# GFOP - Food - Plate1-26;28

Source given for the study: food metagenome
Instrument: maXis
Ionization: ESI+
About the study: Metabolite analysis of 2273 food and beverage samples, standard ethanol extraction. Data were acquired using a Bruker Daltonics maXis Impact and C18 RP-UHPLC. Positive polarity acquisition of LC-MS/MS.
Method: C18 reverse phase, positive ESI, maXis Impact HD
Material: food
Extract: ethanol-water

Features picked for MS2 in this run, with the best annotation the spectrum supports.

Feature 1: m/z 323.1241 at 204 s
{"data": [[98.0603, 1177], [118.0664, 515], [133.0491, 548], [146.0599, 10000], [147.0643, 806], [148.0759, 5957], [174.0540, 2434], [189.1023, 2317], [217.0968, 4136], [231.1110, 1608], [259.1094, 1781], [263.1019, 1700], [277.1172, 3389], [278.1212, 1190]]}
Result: C15H19N2O6+; most likely C15H18N2O6 as [M+H]+. No structure assigned. (p = 0.93).
Peak formulas, by exact mass: m/z 98.0603 C5H8NO+ | m/z 133.0491 C5H9O4+ (loss of C10H10N2O2) | m/z 146.0599 C9H8NO+ (loss of C6H11NO5) | m/z 148.0759 C9H10NO+ (loss of C6H9NO5) | m/z 174.0540 C10H8NO2+ (loss of C5H11NO4) | m/z 189.1023 C11H13N2O+ (loss of C4H6O5) | m/z 217.0968 C12H13N2O2+ (loss of C3H6O4) | m/z 263.1019 C13H15N2O4+ (loss of C2H4O2)

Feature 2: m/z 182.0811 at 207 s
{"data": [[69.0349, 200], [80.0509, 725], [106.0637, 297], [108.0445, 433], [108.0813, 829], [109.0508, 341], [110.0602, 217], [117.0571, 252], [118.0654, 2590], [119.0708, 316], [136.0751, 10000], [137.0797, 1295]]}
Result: C9H12NO3+; most likely C9H11NO3 as [M+H]+. No structure assigned. (p = 0.94).
Peak formulas, by exact mass: m/z 108.0445 C6H6NO+ (loss of C3H6O2) | m/z 108.0813 C7H10N+ (loss of C2H2O3) | m/z 118.0654 C8H8N+ (loss of CH2O2 + H2O) | m/z 136.0751 C8H10NO+ (loss of CH2O2)
Possible structures for C9H11NO3 [M+H]+ (probability): 4-(2-Formyl-1H-pyrrol-1-yl)butanoic acid, O=Cc1cccn1CCCC(=O)O (0.08) | 4-(3-formylpyrrol-1-yl)butanoic acid, O=Cc1ccn(CCCC(=O)O)c1 (0.03) | something else (0.89)

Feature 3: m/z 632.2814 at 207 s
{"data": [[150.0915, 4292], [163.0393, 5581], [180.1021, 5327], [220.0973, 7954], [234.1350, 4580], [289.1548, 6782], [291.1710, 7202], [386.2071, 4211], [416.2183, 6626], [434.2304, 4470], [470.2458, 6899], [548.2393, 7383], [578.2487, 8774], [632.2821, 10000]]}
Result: C31H42N3O11+; most likely C31H41N3O11 as [M+H]+. No structure assigned. (p = 0.93).
Peak formulas, by exact mass: m/z 150.0915 C9H12NO+ | m/z 163.0393 C9H7O3+ | m/z 180.1021 C10H14NO2+ | m/z 220.0973 C12H14NO3+ | m/z 289.1548 C16H21N2O3+ | m/z 291.1710 C16H23N2O3+ | m/z 386.2071 C21H28N3O4+ | m/z 416.2183 C22H30N3O5+ | m/z 434.2304 C24H34O7+• | m/z 548.2393 C30H34N3O7+ (loss of CH8O4) | m/z 578.2487 C31H36N3O8+ (loss of 3 H2O) | m/z 632.2821 C31H42N3O11+ precursor
Possible structures for C31H41N3O11 [M+H]+ (probability): O=C(C=Cc1ccc(O)c(O)c1)NCCCN(CCCCNCC(=O)C(O)C(O)C(O)CO)C(=O)C=Cc1ccc(O)c(O)c1 (in silico) (0.14) | something else (0.86)

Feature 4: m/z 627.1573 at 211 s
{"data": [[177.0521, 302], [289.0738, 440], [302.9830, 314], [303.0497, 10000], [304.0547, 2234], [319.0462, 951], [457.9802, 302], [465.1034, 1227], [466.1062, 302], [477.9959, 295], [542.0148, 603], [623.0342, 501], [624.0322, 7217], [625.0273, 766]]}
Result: Composition C27H31O17+; not identified further. (p = 0.99).
Peak formulas, by exact mass: m/z 303.0497 C15H11O7+ | m/z 465.1034 C21H21O12+ (loss of C6H10O5)
Possible structures (probability): Delphinidin 3,5-diglucoside, OCC1OC(Oc2cc3c(OC4OC(CO)C(O)C(O)C4O)cc(O)cc3[o+]c2-c2cc(O)c(O)c(O)c2)C(O)C(O)C1O as [M]+ (0.18) | q-Gal-glu, O=c1c(OC2OC(CO)C(O)C(O)C2O)c(-c2ccc(O)c(O)c2)oc2cc(OC3OC(CO)C(O)C(O)C3O)cc(O)c12 as [M+H]+ (0.08) | something else (0.74)

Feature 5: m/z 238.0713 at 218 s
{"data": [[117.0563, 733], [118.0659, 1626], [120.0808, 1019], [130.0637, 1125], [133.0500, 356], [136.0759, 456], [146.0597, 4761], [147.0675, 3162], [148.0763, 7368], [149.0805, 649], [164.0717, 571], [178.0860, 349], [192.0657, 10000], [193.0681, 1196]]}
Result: C11H12NO5+; most likely C11H11NO5 as [M+H]+. No structure assigned. (p = 0.98).
Peak formulas, by exact mass: m/z 118.0659 C8H8N+ (loss of C3H4O5) | m/z 120.0808 C8H10N+ (loss of C3H2O5) | m/z 136.0759 C8H10NO+ (loss of C3H2O4) | m/z 146.0597 C9H8NO+ (loss of C2H4O4) | m/z 147.0675 C9H9NO+• | m/z 148.0763 C9H10NO+ (loss of C2H2O4) | m/z 192.0657 C10H10NO3+ (loss of CH2O2)

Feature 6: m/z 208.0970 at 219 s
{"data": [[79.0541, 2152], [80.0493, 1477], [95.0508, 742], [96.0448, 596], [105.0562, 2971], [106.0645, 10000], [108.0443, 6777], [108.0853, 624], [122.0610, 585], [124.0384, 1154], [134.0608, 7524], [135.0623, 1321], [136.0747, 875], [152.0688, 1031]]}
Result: Composition C11H14NO3+; not identified further. (p = 1.00).
Peak formulas, by exact mass: m/z 79.0541 C6H7+ (loss of C5H7NO3) | m/z 80.0493 C5H6N+ (loss of C6H8O3) | m/z 96.0448 C5H6NO+ (loss of C6H8O2) | m/z 106.0645 C7H8N+ (loss of C4H6O3) | m/z 108.0443 C6H6NO+ (loss of C5H8O2) | m/z 122.0610 C7H8NO+ (loss of C4H6O2) | m/z 124.0384 C6H6NO2+ (loss of C5H8O) | m/z 134.0608 C8H8NO+ (loss of C3H6O2)

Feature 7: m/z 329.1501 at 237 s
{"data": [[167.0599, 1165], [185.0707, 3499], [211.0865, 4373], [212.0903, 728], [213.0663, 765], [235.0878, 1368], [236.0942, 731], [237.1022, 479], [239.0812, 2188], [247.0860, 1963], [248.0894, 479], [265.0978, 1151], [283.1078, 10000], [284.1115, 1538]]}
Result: C18H21N2O4+; most likely C18H20N2O4 as [M+H]+. No structure assigned. Class: Harmala alkaloids. (p = 1.00).
Peak formulas, by exact mass: m/z 167.0599 C11H7N2+ (loss of C7H14O4) | m/z 185.0707 C11H9N2O+ (loss of C7H12O3) | m/z 211.0865 C13H11N2O+ (loss of C5H10O3) | m/z 213.0663 C12H9N2O2+ (loss of C6H12O2) | m/z 237.1022 C15H13N2O+ (loss of C3H8O3) | m/z 239.0812 C14H11N2O2+ (loss of C4H10O2) | m/z 247.0860 C16H11N2O+ (loss of C2H10O3) | m/z 265.0978 C16H13N2O2+ (loss of C2H8O2) | m/z 283.1078 C16H15N2O3+ (loss of C2H6O)
Possible structures for C18H20N2O4 [M+H]+ (probability): CCOC(CC(=O)c1nccc2c1[nH]c1ccccc12)C(O)CO (in silico) (0.12) | something else (0.88)

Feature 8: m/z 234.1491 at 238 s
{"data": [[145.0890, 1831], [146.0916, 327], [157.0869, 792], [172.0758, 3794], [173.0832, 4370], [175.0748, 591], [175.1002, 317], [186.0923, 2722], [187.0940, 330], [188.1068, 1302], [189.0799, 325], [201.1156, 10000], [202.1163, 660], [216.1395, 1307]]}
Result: Composition C14H20NO2+; not identified further. Class: Indoles and derivatives. (p = 1.00).
Peak formulas, by exact mass: m/z 145.0890 C10H11N+• | m/z 172.0758 C11H10NO+ (loss of C3H10O) | m/z 173.0832 C11H11NO+• | m/z 175.0748 C11H11O2+ (loss of C3H9N) | m/z 186.0923 C12H12NO+ (loss of C2H8O) | m/z 188.1068 C12H14NO+ (loss of C2H6O) | m/z 201.1156 C13H15NO+•

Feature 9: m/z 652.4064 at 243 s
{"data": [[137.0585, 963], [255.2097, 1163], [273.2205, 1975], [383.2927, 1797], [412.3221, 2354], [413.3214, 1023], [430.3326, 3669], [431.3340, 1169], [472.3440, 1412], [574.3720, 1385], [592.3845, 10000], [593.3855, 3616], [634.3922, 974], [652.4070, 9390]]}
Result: C35H58NO10+; most likely C35H57NO10 as [M+H]+. No structure assigned. Class: Steroids and steroid derivatives. (p = 0.92).
Peak formulas, by exact mass: m/z 273.2205 C19H29O+ | m/z 412.3221 C27H42NO2+ | m/z 430.3326 C27H44NO3+ | m/z 472.3440 C29H46NO4+ (loss of C6H12O6) | m/z 592.3845 C33H54NO8+ (loss of C2H4O2) | m/z 652.4070 C35H58NO10+ precursor
Possible structures for C35H57NO10 [M+H]+ (probability): CC(=O)OC1CC(CO)CNC12OC1CC3C4CCC5CC(OC6OC(CO)C(O)C(O)C6O)CCC5(C)C4CCC3(C)C1C2C (in silico) (0.15) | something else (0.85)

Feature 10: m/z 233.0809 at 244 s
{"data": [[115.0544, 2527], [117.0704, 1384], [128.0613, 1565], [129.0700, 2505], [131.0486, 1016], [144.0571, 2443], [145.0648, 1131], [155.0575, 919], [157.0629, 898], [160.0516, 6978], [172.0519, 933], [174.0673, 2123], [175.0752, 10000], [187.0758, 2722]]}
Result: Composition C13H13O4+; not identified further. (p = 0.99).
Peak formulas, by exact mass: m/z 115.0544 C9H7+ (loss of C4H6O4) | m/z 117.0704 C9H9+ (loss of C4H4O4) | m/z 128.0613 C10H8+• | m/z 129.0700 C10H9+ (loss of C3H4O4) | m/z 131.0486 C9H7O+ (loss of C4H6O3) | m/z 144.0571 C10H8O+• | m/z 145.0648 C10H9O+ (loss of C3H4O3) | m/z 160.0516 C10H8O2+• | m/z 174.0673 C11H10O2+• | m/z 175.0752 C11H11O2+ (loss of C2H2O2) | m/z 187.0758 C12H11O2+ (loss of CH2O2)

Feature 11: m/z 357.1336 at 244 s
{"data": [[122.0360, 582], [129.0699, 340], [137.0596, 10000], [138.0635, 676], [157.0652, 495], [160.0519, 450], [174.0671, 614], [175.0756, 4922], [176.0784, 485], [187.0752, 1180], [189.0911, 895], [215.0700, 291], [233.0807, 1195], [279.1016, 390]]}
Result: Composition C20H21O6+; not identified further. Class: Lignan lactones. (p = 1.00).
Peak formulas, by exact mass: m/z 137.0596 C8H9O2+ | m/z 157.0652 C11H9O+ | m/z 175.0756 C11H11O2+ (loss of C9H10O4) | m/z 187.0752 C12H11O2+ (loss of C8H10O4) | m/z 189.0911 C12H13O2+ (loss of C8H8O4) | m/z 233.0807 C13H13O4+ (loss of C7H8O2)

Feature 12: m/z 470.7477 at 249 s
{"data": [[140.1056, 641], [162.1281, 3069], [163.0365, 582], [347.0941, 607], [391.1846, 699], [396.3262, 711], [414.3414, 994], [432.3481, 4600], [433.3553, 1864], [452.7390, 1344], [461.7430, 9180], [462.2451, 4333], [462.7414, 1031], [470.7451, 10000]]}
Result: Not annotated.

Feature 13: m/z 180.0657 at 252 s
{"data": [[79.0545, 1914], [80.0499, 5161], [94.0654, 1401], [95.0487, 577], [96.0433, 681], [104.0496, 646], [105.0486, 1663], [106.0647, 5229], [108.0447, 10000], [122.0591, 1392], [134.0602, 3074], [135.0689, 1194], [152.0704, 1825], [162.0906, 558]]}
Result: C9H10NO3+; most likely C9H9NO3 as [M+H]+. No structure assigned. (p = 0.82).
Peak formulas, by exact mass: m/z 79.0545 C6H7+ (loss of C3H3NO3) | m/z 80.0499 C5H6N+ (loss of C4H4O3) | m/z 94.0654 C6H8N+ (loss of C3H2O3) | m/z 95.0487 C6H7O+ (loss of C3H3NO2) | m/z 104.0496 C7H6N+ (loss of C2H4O3) | m/z 106.0647 C7H8N+ (loss of C2H2O3) | m/z 108.0447 C6H6NO+ (loss of C3H4O2) | m/z 122.0591 C7H8NO+ (loss of C2H2O2) | m/z 134.0602 C8H8NO+ (loss of CH2O2) | m/z 152.0704 C8H10NO2+ (loss of CO)

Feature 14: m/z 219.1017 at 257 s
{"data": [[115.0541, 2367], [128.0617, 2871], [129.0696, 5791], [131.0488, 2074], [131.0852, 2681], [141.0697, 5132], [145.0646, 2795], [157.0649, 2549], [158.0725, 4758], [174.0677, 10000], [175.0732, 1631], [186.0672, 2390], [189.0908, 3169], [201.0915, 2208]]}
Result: Composition C13H15O3+; not identified further. (p = 1.00).
Peak formulas, by exact mass: m/z 115.0541 C9H7+ (loss of C4H8O3) | m/z 128.0617 C10H8+• | m/z 129.0696 C10H9+ (loss of C3H6O3) | m/z 131.0488 C9H7O+ (loss of C4H8O2) | m/z 131.0852 C10H11+ (loss of C3H4O3) | m/z 141.0697 C11H9+ (loss of C2H6O3) | m/z 145.0646 C10H9O+ (loss of C3H6O2) | m/z 157.0649 C11H9O+ (loss of C2H6O2) | m/z 158.0725 C11H10O+• | m/z 174.0677 C11H10O2+• | m/z 186.0672 C12H10O2+• | m/z 189.0908 C12H13O2+ (loss of CH2O) | m/z 201.0915 C13H13O2+ (loss of H2O)

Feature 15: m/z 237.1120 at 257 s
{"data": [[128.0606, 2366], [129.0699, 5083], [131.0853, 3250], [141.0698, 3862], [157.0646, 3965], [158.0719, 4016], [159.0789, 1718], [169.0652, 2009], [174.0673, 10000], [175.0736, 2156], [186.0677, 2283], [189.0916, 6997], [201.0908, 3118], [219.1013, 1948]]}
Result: C13H17O4+; most likely C13H16O4 as [M+H]+. No structure assigned. (p = 0.90).
Peak formulas, by exact mass: m/z 129.0699 C10H9+ (loss of C3H8O4) | m/z 131.0853 C10H11+ (loss of C3H6O4) | m/z 141.0698 C11H9+ (loss of C2H8O4) | m/z 157.0646 C11H9O+ (loss of C2H8O3) | m/z 158.0719 C11H10O+• | m/z 169.0652 C12H9O+ (loss of CH8O3) | m/z 174.0673 C11H10O2+• | m/z 186.0677 C12H10O2+• | m/z 189.0916 C12H13O2+ (loss of CH4O2) | m/z 201.0908 C13H13O2+ (loss of 2 H2O) | m/z 219.1013 C13H15O3+ (loss of H2O)
Possible structures for C13H16O4 [M+H]+ (probability): COc1cc(C2OCC3COCC32)ccc1O (0.11) | 7,7-bis(hydroxymethyl)-3-methoxy-8H-naphthalen-2-ol, COc1cc2c(cc1O)CC(CO)(CO)C=C2 (0.03) | something else (0.86)

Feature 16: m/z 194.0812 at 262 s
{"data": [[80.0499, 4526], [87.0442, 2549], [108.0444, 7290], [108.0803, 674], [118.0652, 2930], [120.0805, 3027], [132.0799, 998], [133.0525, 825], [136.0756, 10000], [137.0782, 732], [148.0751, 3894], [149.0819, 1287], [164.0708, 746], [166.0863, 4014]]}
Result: Composition C10H12NO3+; not identified further. (p = 0.99).
Peak formulas, by exact mass: m/z 80.0499 C5H6N+ (loss of C5H6O3) | m/z 87.0442 C4H7O2+ (loss of C6H5NO) | m/z 108.0444 C6H6NO+ (loss of C4H6O2) | m/z 108.0803 C7H10N+ (loss of C3H2O3) | m/z 118.0652 C8H8N+ (loss of C2H4O3) | m/z 120.0805 C8H10N+ (loss of C2H2O3) | m/z 132.0799 C9H10N+ (loss of CH2O3) | m/z 136.0756 C8H10NO+ (loss of C2H2O2) | m/z 148.0751 C9H10NO+ (loss of CH2O2) | m/z 164.0708 C9H10NO2+ (loss of CH2O) | m/z 166.0863 C9H12NO2+ (loss of CO)

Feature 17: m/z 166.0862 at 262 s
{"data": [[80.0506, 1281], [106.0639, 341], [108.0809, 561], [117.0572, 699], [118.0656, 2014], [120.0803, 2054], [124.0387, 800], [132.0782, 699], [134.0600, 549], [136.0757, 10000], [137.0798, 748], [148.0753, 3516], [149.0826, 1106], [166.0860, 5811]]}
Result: Composition C9H12NO2+; not identified further. (p = 1.00) Co-elutes with 16, which gives this ion as a fragment: possibly formed in the source.
Peak formulas, by exact mass: m/z 108.0809 C7H10N+ (loss of C2H2O2) | m/z 118.0656 C8H8N+ (loss of CH4O2) | m/z 120.0803 C8H10N+ (loss of CH2O2) | m/z 124.0387 C6H6NO2+ (loss of C3H6) | m/z 134.0600 C8H8NO+ (loss of CH4O) | m/z 136.0757 C8H10NO+ (loss of CH2O) | m/z 148.0753 C9H10NO+ (loss of H2O) | m/z 149.0826 C9H11NO+• | m/z 166.0860 C9H12NO2+ precursor

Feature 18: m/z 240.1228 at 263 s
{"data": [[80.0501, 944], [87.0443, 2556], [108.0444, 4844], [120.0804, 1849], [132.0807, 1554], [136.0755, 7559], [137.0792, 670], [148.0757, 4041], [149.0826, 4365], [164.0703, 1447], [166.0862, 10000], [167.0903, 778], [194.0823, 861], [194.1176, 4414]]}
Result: C12H18NO4+; most likely C12H17NO4 as [M+H]+. No structure assigned. (p = 0.99).
Peak formulas, by exact mass: m/z 80.0501 C5H6N+ (loss of C7H12O4) | m/z 87.0443 C4H7O2+ (loss of C8H11NO2) | m/z 108.0444 C6H6NO+ (loss of C6H12O3) | m/z 120.0804 C8H10N+ (loss of C4H8O4) | m/z 132.0807 C9H10N+ (loss of C3H8O4) | m/z 136.0755 C8H10NO+ (loss of C4H8O3) | m/z 148.0757 C9H10NO+ (loss of C3H8O3) | m/z 149.0826 C9H11NO+• | m/z 164.0703 C9H10NO2+ (loss of C3H8O2) | m/z 166.0862 C9H12NO2+ (loss of C3H6O2) | m/z 194.1176 C11H16NO2+ (loss of CH2O2)

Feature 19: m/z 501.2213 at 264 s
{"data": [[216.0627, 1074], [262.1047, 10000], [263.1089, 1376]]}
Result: Composition C24H34N2NaO8+; not identified further. (p = 0.98).
Peak formulas, by exact mass: m/z 216.0627 C10H11NNaO3+ | m/z 262.1047 C12H17NNaO4+

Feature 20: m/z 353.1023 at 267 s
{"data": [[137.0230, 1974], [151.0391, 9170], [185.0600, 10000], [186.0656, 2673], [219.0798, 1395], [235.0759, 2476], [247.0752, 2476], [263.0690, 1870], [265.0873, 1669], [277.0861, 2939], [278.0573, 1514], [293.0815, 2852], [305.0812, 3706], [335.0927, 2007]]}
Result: Composition C20H17O6+; not identified further. (p = 1.00).
Peak formulas, by exact mass: m/z 137.0230 C7H5O3+ | m/z 151.0391 C8H7O3+ | m/z 185.0600 C12H9O2+ (loss of C8H8O4) | m/z 219.0798 C16H11O+ (loss of C4H6O5) | m/z 235.0759 C16H11O2+ (loss of C4H6O4) | m/z 247.0752 C17H11O2+ (loss of C3H6O4) | m/z 277.0861 C18H13O3+ (loss of C2H4O3) | m/z 278.0573 C17H10O4+• | m/z 293.0815 C18H13O4+ (loss of C2H4O2) | m/z 305.0812 C19H13O4+ (loss of CH4O2) | m/z 335.0927 C20H15O5+ (loss of H2O)

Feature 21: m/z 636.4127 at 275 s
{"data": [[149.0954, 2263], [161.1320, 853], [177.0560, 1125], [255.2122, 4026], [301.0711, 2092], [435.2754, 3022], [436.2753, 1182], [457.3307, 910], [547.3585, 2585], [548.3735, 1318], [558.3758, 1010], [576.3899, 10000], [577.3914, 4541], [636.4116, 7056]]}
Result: C35H58NO9+; most likely C35H57NO9 as [M+H]+. No structure assigned. Class: Steroids and steroid derivatives. (p = 0.91).
Peak formulas, by exact mass: m/z 149.0954 C10H13O+ | m/z 161.1320 C12H17+ | m/z 301.0711 C16H13O6+ | m/z 435.2754 C25H39O6+ | m/z 457.3307 C29H45O4+ (loss of C6H13NO5) | m/z 558.3758 C30H54O9+• | m/z 576.3899 C33H54NO7+ (loss of C2H4O2) | m/z 636.4116 C35H58NO9+ precursor
Possible structures for C35H57NO9 [M+H]+ (probability): CC(=O)OC1CC(C)CNC12OC1CC3C4CCC5CC(OC6OC(CO)C(O)C(O)C6O)CCC5(C)C4CCC3(C)C1C2C (in silico) (0.19) | something else (0.81)

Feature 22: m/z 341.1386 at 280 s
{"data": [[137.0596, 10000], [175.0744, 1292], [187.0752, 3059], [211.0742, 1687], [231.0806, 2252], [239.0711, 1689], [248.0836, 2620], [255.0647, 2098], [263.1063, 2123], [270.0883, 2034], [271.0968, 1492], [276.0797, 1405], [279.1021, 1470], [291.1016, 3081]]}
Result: Composition C20H21O5+; not identified further. (p = 1.00).
Peak formulas, by exact mass: m/z 137.0596 C8H9O2+ | m/z 187.0752 C12H11O2+ (loss of C8H10O3) | m/z 231.0806 C17H11O+ (loss of C3H10O4) | m/z 239.0711 C15H11O3+ (loss of C5H10O2) | m/z 248.0836 C17H12O2+• | m/z 255.0647 C15H11O4+ (loss of C5H10O) | m/z 263.1063 C18H15O2+ (loss of C2H6O3) | m/z 270.0883 C16H14O4+• | m/z 271.0968 C16H15O4+ (loss of C4H6O) | m/z 279.1021 C18H15O3+ (loss of C2H6O2) | m/z 291.1016 C19H15O3+ (loss of CH6O2)

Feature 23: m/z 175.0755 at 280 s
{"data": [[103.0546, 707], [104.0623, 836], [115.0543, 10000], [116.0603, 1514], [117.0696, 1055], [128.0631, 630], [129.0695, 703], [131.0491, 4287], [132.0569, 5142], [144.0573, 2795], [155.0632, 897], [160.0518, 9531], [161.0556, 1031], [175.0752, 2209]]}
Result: Composition C11H11O2+; not identified further. May be an in-source fragment. (p = 0.97).
Peak formulas, by exact mass: m/z 103.0546 C8H7+ (loss of C3H4O2) | m/z 115.0543 C9H7+ (loss of C2H4O2) | m/z 117.0696 C9H9+ (loss of C2H2O2) | m/z 129.0695 C10H9+ (loss of CH2O2) | m/z 131.0491 C9H7O+ (loss of C2H4O) | m/z 132.0569 C9H8O+• | m/z 144.0573 C10H8O+• | m/z 160.0518 C10H8O2+• | m/z 175.0752 C11H11O2+ precursor

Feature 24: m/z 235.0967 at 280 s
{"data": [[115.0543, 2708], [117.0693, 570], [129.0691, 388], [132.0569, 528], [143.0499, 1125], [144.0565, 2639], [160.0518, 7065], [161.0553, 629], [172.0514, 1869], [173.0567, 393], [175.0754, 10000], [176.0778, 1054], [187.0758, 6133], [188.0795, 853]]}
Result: Composition C13H15O4+; not identified further. (p = 1.00).
Peak formulas, by exact mass: m/z 115.0543 C9H7+ (loss of C4H8O4) | m/z 117.0693 C9H9+ (loss of C4H6O4) | m/z 143.0499 C10H7O+ (loss of C3H8O3) | m/z 144.0565 C10H8O+• | m/z 160.0518 C10H8O2+• | m/z 172.0514 C11H8O2+• | m/z 175.0754 C11H11O2+ (loss of C2H4O2) | m/z 187.0758 C12H11O2+ (loss of CH4O2)
Possible structures for C13H16O5 [M+H-H2O]+ (probability): COc1cc(C2OCC3C(O)OCC23)ccc1O (in silico) (0.11) | something else (0.89)

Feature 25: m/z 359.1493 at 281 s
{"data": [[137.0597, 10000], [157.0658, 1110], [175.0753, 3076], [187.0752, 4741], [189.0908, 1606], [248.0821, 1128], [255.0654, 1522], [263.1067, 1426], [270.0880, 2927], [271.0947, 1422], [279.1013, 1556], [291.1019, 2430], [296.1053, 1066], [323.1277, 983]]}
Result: [M+H]+ of pinoresinol (C20H22O6); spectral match. c1(OC)cc(C2OCC3C(c4ccc(O)c(OC)c4)OCC23)ccc1O.
Peak formulas, by exact mass: m/z 137.0597 C8H9O2+ | m/z 157.0658 C11H9O+ | m/z 175.0753 C11H11O2+ (loss of C9H12O4) | m/z 187.0752 C12H11O2+ (loss of C8H12O4) | m/z 189.0908 C12H13O2+ (loss of C8H10O4) | m/z 255.0654 C15H11O4+ (loss of C5H12O2) | m/z 263.1067 C18H15O2+ (loss of C2H8O4) | m/z 270.0880 C16H14O4+• | m/z 279.1013 C18H15O3+ (loss of C2H8O3) | m/z 291.1019 C19H15O3+ (loss of CH8O3) | m/z 296.1053 C18H16O4+• | m/z 323.1277 C20H19O4+ (loss of 2 H2O)

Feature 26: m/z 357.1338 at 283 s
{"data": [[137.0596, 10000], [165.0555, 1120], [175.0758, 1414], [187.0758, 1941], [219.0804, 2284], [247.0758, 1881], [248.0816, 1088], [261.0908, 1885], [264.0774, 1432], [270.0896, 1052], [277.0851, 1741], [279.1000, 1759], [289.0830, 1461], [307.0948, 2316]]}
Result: C20H21O6+; most likely C20H20O6 as [M+H]+. No structure assigned. (p = 0.92).
Peak formulas, by exact mass: m/z 137.0596 C8H9O2+ | m/z 165.0555 C9H9O3+ (loss of C11H12O3) | m/z 175.0758 C11H11O2+ (loss of C9H10O4) | m/z 187.0758 C12H11O2+ (loss of C8H10O4) | m/z 219.0804 C16H11O+ (loss of C4H10O5) | m/z 247.0758 C17H11O2+ (loss of C3H10O4) | m/z 261.0908 C18H13O2+ (loss of C2H8O4) | m/z 264.0774 C17H12O3+• | m/z 270.0896 C16H14O4+• | m/z 277.0851 C18H13O3+ (loss of C2H8O3)
Possible structures (probability): Conidendrin, COc1cc(C2c3cc(O)c(OC)cc3CC3C(=O)OCC32)ccc1O as [M+H]+ (0.22) | Acutissimalignan b, COc1cc(C=C2C(=O)OCC2Cc2ccc(O)c(OC)c2)ccc1O as [M+H]+ (0.10) | Hydroxymatairesinol, COc1cc(CC2C(=O)OCC2C(O)c2ccc(O)c(OC)c2)ccc1O as [M+H-H2O]+ (0.05) | Pluviatolide, COc1cc(CC2C(=O)OCC2Cc2ccc3c(c2)OCO3)ccc1O as [M+H]+ (0.05) | something else (0.58)

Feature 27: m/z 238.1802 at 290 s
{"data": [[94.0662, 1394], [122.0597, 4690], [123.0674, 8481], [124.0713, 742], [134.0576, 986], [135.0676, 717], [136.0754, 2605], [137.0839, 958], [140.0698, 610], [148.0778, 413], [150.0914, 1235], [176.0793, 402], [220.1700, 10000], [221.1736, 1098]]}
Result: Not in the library, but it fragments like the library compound (CCCCCC(O)C=CCNc1ccc(OC)cc1) offset by -26.0157 = -C2H2. Formula C14H23NO2, [M+H]+. The formula is firmer than the structure.
Peak formulas, by exact mass: m/z 122.0597 C7H8NO+ (loss of C7H16O) | m/z 123.0674 C7H9NO+• | m/z 136.0754 C8H10NO+ (loss of C6H14O) | m/z 150.0914 C9H12NO+ (loss of C5H12O) | m/z 220.1700 C14H22NO+ (loss of H2O)

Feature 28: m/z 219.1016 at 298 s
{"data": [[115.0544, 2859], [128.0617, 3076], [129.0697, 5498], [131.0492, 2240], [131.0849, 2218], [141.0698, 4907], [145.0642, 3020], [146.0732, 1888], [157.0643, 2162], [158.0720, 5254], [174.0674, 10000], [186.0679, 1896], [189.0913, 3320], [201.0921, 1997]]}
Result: Composition C13H15O3+; not identified further. (p = 1.00).
Peak formulas, by exact mass: m/z 115.0544 C9H7+ (loss of C4H8O3) | m/z 128.0617 C10H8+• | m/z 129.0697 C10H9+ (loss of C3H6O3) | m/z 131.0492 C9H7O+ (loss of C4H8O2) | m/z 131.0849 C10H11+ (loss of C3H4O3) | m/z 141.0698 C11H9+ (loss of C2H6O3) | m/z 145.0642 C10H9O+ (loss of C3H6O2) | m/z 146.0732 C10H10O+• | m/z 157.0643 C11H9O+ (loss of C2H6O2) | m/z 158.0720 C11H10O+• | m/z 174.0674 C11H10O2+• | m/z 186.0679 C12H10O2+• | m/z 189.0913 C12H13O2+ (loss of CH2O)

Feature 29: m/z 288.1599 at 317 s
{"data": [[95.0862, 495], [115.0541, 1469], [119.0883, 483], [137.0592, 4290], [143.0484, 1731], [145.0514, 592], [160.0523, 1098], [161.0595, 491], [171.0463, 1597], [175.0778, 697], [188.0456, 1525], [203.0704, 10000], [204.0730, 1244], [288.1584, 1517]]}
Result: Composition C17H22NO3+; not identified further. Class: Phenols. (p = 1.00).
Peak formulas, by exact mass: m/z 95.0862 C7H11+ (loss of C10H11NO3) | m/z 115.0541 C9H7+ (loss of C8H15NO3) | m/z 137.0592 C8H9O2+ (loss of C9H13NO) | m/z 143.0484 C10H7O+ (loss of C7H15NO2) | m/z 160.0523 C10H8O2+• | m/z 161.0595 C10H9O2+ (loss of C7H13NO) | m/z 203.0704 C12H11O3+ (loss of C5H11N) | m/z 288.1584 C17H22NO3+ precursor

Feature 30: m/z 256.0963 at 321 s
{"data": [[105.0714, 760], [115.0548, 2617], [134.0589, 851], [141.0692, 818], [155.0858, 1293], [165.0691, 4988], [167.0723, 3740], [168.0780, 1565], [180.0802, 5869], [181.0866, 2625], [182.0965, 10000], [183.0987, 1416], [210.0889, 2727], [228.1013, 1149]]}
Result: C15H14NO3+; most likely C15H13NO3 as [M+H]+. No structure assigned. (p = 0.97).
Peak formulas, by exact mass: m/z 115.0548 C9H7+ (loss of C6H7NO3) | m/z 141.0692 C11H9+ (loss of C4H5NO3) | m/z 155.0858 C12H11+ (loss of C3H3NO3) | m/z 165.0691 C13H9+ (loss of C2H5NO3) | m/z 167.0723 C12H9N+• | m/z 180.0802 C13H10N+ (loss of C2H4O3) | m/z 182.0965 C13H12N+ (loss of C2H2O3) | m/z 228.1013 C14H14NO2+ (loss of CO)
Possible structures for C15H13NO3 [M+H]+ (probability): O=Cc1ccc2n1C(Cc1ccccc1)C(=O)OC2 (0.37) | O=C(O)Cc1cc2c([nH]1)C(=O)c1ccccc1CC2 (0.04) | something else (0.59)

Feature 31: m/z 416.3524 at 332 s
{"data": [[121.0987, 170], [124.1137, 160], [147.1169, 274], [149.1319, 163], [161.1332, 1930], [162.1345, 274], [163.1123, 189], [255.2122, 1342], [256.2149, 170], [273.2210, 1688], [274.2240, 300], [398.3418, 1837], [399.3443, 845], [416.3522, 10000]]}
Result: [M+H]+ of C27H45NO2: Tomatidine, CC1CCC2(NC1)OC1CC3C4CCC5CC(O)CCC5(C)C4CCC3(C)C1C2C, or an isomer much like it. (p = 0.98).
Peak formulas, by exact mass: m/z 147.1169 C11H15+ | m/z 149.1319 C11H17+ | m/z 161.1332 C12H17+ | m/z 163.1123 C11H15O+ | m/z 273.2210 C19H29O+ (loss of C8H17NO) | m/z 398.3418 C27H44NO+ (loss of H2O) | m/z 416.3522 C27H46NO2+ precursor
Possible structures for C27H45NO2 [M+H]+ (probability): Tomatidine, CC1CCC2(NC1)OC1CC3C4CCC5CC(O)CCC5(C)C4CCC3(C)C1C2C (0.45) | something else (0.55)

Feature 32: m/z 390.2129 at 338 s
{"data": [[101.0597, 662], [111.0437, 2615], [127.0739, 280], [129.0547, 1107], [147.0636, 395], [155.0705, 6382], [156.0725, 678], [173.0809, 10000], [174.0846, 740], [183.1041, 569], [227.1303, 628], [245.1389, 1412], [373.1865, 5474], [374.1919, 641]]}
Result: C18H32NO8+; most likely C18H28O8 as [M+NH4]+. No structure assigned. Class: Carboxylic acids and derivatives. (p = 0.99).
Peak formulas, by exact mass: m/z 101.0597 C5H9O2+ | m/z 111.0437 C6H7O2+ | m/z 129.0547 C6H9O3+ | m/z 155.0705 C8H11O3+ | m/z 173.0809 C8H13O4+ | m/z 245.1389 C12H21O5+ (loss of C6H11NO3) | m/z 373.1865 C18H29O8+ (loss of NH3)
Possible structures for C18H28O8 [M+NH4]+ (probability): O=C1CCCCC(=O)OCCOC(=O)CCCCC(=O)OCCCCO1 (in silico) (0.11) | something else (0.89)

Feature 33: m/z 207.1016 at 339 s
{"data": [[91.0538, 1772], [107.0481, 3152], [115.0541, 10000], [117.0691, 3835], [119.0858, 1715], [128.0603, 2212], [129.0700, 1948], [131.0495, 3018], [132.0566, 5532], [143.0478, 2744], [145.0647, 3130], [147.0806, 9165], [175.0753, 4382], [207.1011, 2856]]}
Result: Composition C12H15O3+; not identified further. (p = 1.00).
Peak formulas, by exact mass: m/z 91.0538 C7H7+ (loss of C5H8O3) | m/z 115.0541 C9H7+ (loss of C3H8O3) | m/z 117.0691 C9H9+ (loss of C3H6O3) | m/z 119.0858 C9H11+ (loss of C3H4O3) | m/z 129.0700 C10H9+ (loss of C2H6O3) | m/z 131.0495 C9H7O+ (loss of C3H8O2) | m/z 132.0566 C9H8O+• | m/z 145.0647 C10H9O+ (loss of C2H6O2) | m/z 147.0806 C10H11O+ (loss of C2H4O2) | m/z 175.0753 C11H11O2+ (loss of CH4O) | m/z 207.1011 C12H15O3+ precursor
Possible structures for C12H14O3 [M+H]+ (probability): 1,3-dimethoxy-5,6-dihydronaphthalen-2-ol, COc1cc2c(c(OC)c1O)C=CCC2 (0.07) | 4-[(1E)-buta-1,3-dienyl]-2,6-dimethoxyphenol, C=CC=Cc1cc(OC)c(O)c(OC)c1 (0.05) | something else (0.88)
